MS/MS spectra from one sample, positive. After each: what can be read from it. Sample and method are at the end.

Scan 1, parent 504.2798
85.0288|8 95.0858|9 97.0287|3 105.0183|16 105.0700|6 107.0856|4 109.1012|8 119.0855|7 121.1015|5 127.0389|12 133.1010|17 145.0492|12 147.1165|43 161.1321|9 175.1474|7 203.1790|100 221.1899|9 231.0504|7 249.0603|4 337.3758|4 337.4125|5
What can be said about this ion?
Likely formula C24H38O10 ([M+NH4]+, ion C24H42NO10+). Class: Prenol lipids. Eluted at 358 s.
Assigned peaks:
85.0288: C4H5O2+
95.0858: C7H11+
105.0183: C3H5O4+
105.0700: C8H9+
109.1012: C8H13+
119.0855: C9H11+
121.1015: C9H13+
127.0389: C6H7O3+
133.1010: C10H13+
145.0492: C6H9O4+
147.1165: C11H15+
161.1321: C12H17+
175.1474: C13H19+
203.1790: C15H23+
221.1899: C15H25O+
231.0504: C9H11O7+

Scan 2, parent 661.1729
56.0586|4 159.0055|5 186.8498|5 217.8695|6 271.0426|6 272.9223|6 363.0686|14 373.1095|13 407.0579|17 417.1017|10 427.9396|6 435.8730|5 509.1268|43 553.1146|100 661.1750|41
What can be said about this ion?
Likely formula C29H34O16 ([M+Na]+, ion C29H34NaO16+). Eluted at 352 s.
Assigned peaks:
159.0055: C7H4NaO3+
271.0426: C9H12NaO8+
363.0686: C15H16NaO9+
373.1095: C14H22NaO10+
407.0579: C16H16NaO11+
553.1146: C22H26NaO15+
661.1750: C29H34NaO16+ precursor

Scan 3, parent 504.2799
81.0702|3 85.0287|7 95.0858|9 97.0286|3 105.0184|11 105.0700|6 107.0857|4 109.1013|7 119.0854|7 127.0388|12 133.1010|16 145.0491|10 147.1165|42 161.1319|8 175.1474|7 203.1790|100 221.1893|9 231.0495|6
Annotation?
Likely formula C24H38O10 ([M+NH4]+, ion C24H42NO10+). Class: Prenol lipids. Eluted at 358 s.
Assigned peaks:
85.0287: C4H5O2+
95.0858: C7H11+
105.0184: C3H5O4+
105.0700: C8H9+
107.0857: C8H11+
109.1013: C8H13+
119.0854: C9H11+
127.0388: C6H7O3+
133.1010: C10H13+
145.0491: C6H9O4+
147.1165: C11H15+
161.1319: C12H17+
175.1474: C13H19+
203.1790: C15H23+
221.1893: C15H25O+
231.0495: C9H11O7+

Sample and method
Organism: Ficus carica
Mass spectrometer: Orbitrap Fusion
Study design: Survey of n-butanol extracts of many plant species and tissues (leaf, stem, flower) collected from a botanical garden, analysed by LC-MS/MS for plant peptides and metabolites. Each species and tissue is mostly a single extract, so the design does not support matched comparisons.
Setting: botanical garden, adult live plants
Material: stem
Study: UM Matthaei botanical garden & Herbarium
